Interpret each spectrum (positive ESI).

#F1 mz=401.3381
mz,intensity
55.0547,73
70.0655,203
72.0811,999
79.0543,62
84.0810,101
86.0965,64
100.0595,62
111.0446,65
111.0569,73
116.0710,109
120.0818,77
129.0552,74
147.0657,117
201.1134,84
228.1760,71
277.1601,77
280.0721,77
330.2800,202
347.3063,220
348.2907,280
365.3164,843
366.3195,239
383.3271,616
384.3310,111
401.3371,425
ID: Ion C22H45N2O4+, likely [M+H]+ of C22H44N2O4; structure open. Confidence 0.86. RT = 181 s.
Annotated peaks: 401.3371 C22H45N2O4+ (precursor); 383.3271 C22H43N2O3+; 365.3164 C22H41N2O2+; 348.2907 C22H38NO2+; 347.3063 C22H39N2O+; 330.2800 C22H36NO+; 201.1134 C10H17O4+; 147.0657 C6H11O4+; 129.0552 C6H9O3+; 120.0818 C8H10N+; 116.0710 C5H10NO2+; 111.0446 C6H7O2+; 86.0965 C5H12N+; 84.0810 C5H10N+; 79.0543 C6H7+; 72.0811 C4H10N+; 70.0655 C4H8N+; 55.0547 C4H7+

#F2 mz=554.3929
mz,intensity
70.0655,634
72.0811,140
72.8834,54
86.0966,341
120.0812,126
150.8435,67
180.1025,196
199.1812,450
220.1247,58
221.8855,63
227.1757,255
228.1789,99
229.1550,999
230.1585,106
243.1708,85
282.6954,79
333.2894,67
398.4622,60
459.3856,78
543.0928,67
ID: Ion C28H52N5O6+, likely [M+H]+ of C28H51N5O6; structure open. Class: Polypeptides. Confidence 0.92. RT = 189 s.
Annotated peaks: 243.1708 C12H23N2O3+; 229.1550 C11H21N2O3+; 227.1757 C12H23N2O2+; 199.1812 C11H23N2O+; 180.1025 C10H14NO2+; 120.0812 C8H10N+; 86.0966 C5H12N+; 72.0811 C4H10N+; 70.0655 C4H8N+

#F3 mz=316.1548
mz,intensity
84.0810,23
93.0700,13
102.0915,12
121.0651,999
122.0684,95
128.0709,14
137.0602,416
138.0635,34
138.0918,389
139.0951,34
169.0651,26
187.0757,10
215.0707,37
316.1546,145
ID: Ion formula C18H22NO4+; adduct and structure open. Confidence 1.00. RT = 187 s.
Annotated peaks: 316.1546 C18H22NO4+ (precursor); 138.0918 C8H12NO+; 137.0602 C8H9O2+; 121.0651 C8H9O+

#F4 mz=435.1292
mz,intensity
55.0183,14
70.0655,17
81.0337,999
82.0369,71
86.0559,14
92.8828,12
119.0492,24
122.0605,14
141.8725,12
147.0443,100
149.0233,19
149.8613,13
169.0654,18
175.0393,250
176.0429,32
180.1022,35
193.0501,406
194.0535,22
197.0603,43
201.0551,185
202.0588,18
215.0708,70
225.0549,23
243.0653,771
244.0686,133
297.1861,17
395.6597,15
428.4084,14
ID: Ion formula C21H23O10+; adduct and structure open. Confidence 0.93. RT = 197 s.
Annotated peaks: 243.0653 C14H11O4+; 215.0708 C13H11O3+; 201.0551 C12H9O3+; 197.0603 C13H9O2+; 193.0501 C10H9O4+; 175.0393 C10H7O3+; 147.0443 C9H7O2+; 81.0337 C5H5O+

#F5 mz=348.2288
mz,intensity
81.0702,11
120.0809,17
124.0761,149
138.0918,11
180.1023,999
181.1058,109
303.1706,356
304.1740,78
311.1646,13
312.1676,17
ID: Formula C19H29N3O3 ([M+H]+), rings plus double bonds: 7. No structure assigned. RT = 174 s.
Annotated peaks: 303.1706 C17H23N2O3+; 180.1023 C10H14NO2+; 124.0761 C7H10NO+

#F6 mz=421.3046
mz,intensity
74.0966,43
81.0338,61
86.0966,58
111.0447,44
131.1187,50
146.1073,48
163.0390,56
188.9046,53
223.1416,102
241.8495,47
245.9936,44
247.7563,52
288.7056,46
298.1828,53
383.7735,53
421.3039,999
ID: Ion C22H42N2NaO4+, likely [M+Na]+ of C22H42N2O4; structure open. Another ion of the same compound would help confirm this. Confidence 0.91. RT = 197 s.
Annotated peaks: 421.3039 C22H42N2NaO4+ (precursor); 223.1416 C10H20N2NaO2+; 163.0390 C9H7O3+; 131.1187 C6H15N2O+; 111.0447 C6H7O2+; 86.0966 C5H12N+; 81.0338 C5H5O+; 74.0966 C4H12N+

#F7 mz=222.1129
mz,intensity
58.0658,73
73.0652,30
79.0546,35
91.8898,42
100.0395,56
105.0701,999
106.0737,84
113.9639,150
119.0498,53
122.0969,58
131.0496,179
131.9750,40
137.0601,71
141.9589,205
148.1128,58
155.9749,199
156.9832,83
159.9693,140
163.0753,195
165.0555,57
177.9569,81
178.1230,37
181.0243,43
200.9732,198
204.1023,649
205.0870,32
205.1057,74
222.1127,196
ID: Ion C12H16NO3+, likely [M+H]+ of C12H15NO3; structure open. Confidence 0.95. RT = 177 s.
Annotated peaks: 222.1127 C12H16NO3+ (precursor); 204.1023 C12H14NO2+; 165.0555 C9H9O3+; 163.0753 C10H11O2+; 148.1128 C10H14N+; 137.0601 C8H9O2+; 131.0496 C9H7O+; 122.0969 C8H12N+; 119.0498 C8H7O+; 105.0701 C8H9+; 100.0395 C4H6NO2+; 58.0658 C3H8N+
Candidates for C12H15NO3 [M+H]+, with the chance of each: O=C(O)CCC(=O)NCCc1ccccc1, p=0.50; none of these, p=0.50

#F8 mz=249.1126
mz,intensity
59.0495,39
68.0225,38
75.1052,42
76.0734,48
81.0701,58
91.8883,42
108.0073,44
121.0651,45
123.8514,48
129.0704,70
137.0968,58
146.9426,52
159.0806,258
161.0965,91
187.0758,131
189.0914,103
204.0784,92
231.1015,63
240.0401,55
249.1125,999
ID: Ion formula C14H17O4+; adduct and structure open. Confidence 0.98. RT = 189 s.
Annotated peaks: 249.1125 C14H17O4+ (precursor); 231.1015 C14H15O3+; 204.0784 C12H12O3+•; 189.0914 C12H13O2+; 187.0758 C12H11O2+; 161.0965 C11H13O+; 159.0806 C11H11O+; 137.0968 C9H13O+; 129.0704 C10H9+; 121.0651 C8H9O+; 81.0701 C6H9+; 59.0495 C3H7O+

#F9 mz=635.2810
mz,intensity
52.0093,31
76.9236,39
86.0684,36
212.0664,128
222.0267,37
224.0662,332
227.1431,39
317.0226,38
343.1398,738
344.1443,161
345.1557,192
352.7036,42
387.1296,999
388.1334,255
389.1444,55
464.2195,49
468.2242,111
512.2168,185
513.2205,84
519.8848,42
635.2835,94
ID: No annotation. RT = 203 s

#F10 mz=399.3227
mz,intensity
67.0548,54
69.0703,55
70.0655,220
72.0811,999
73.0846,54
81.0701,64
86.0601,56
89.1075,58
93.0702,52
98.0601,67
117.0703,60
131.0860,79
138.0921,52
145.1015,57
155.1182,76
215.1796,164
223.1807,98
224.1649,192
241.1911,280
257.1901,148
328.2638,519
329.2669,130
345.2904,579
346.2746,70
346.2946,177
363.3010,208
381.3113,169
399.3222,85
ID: Ion C22H43N2O4+, likely [M+H]+ of C22H42N2O4; structure open. Confidence 0.97. RT = 195 s.
Annotated peaks: 399.3222 C22H43N2O4+ (precursor); 381.3113 C22H41N2O3+; 363.3010 C22H39N2O2+; 346.2746 C22H36NO2+; 345.2904 C22H37N2O+; 328.2638 C22H34NO+; 241.1911 C13H25N2O2+; 224.1649 C13H22NO2+; 223.1807 C13H23N2O+; 215.1796 C16H23+; 155.1182 C8H15N2O+; 145.1015 C11H13+; 138.0921 C8H12NO+; 131.0860 C10H11+; 117.0703 C9H9+; 98.0601 C5H8NO+; 93.0702 C7H9+; 89.1075 C4H13N2+; 86.0601 C4H8NO+; 81.0701 C6H9+; 72.0811 C4H10N+; 70.0655 C4H8N+; 69.0703 C5H9+; 67.0548 C5H7+

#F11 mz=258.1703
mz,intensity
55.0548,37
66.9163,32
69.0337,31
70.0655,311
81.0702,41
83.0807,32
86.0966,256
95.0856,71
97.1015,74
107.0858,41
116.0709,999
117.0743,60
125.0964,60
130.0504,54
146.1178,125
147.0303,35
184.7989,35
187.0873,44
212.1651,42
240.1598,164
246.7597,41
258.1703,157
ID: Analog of 3-hydroxynonanoyl proline (CCCCCCC(O)CC(=O)N1CCCC1C(=O)O); mass difference -14.0157, -CH2. 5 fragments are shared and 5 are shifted. That gives C13H23NO4 ([M+H]+). The scaffold is a hypothesis. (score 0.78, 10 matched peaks). RT = 174 s.
Annotated peaks: 258.1703 C13H24NO4+ (precursor); 240.1598 C13H22NO3+; 212.1651 C12H22NO2+; 125.0964 C8H13O+; 116.0709 C5H10NO2+; 107.0858 C8H11+; 97.1015 C7H13+; 95.0856 C7H11+; 81.0702 C6H9+; 70.0655 C4H8N+; 55.0548 C4H7+

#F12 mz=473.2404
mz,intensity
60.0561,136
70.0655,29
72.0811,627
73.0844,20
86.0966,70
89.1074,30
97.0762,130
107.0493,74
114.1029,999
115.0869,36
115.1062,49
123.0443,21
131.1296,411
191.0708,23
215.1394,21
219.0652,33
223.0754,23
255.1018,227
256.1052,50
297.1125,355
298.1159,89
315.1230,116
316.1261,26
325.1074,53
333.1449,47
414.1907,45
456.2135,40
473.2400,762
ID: Ion C24H33N4O6+, likely [M+H]+ of C24H32N4O6; structure open. Confidence 0.94. RT = 170 s.
Annotated peaks: 473.2400 C24H33N4O6+ (precursor); 456.2135 C24H30N3O6+; 333.1449 C17H21N2O5+; 325.1074 C19H17O5+; 315.1230 C18H19O5+; 297.1125 C18H17O4+; 255.1018 C16H15O3+; 131.1296 C5H15N4+; 114.1029 C5H12N3+; 107.0493 C7H7O+; 97.0762 C5H9N2+; 86.0966 C5H12N+; 72.0811 C4H10N+

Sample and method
Source: Homo sapiens
Instrument: Q Exactive
Preparation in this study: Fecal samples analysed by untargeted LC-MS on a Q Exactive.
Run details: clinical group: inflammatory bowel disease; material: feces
Data set: IBD Stool Samples Metabolomics
Accession: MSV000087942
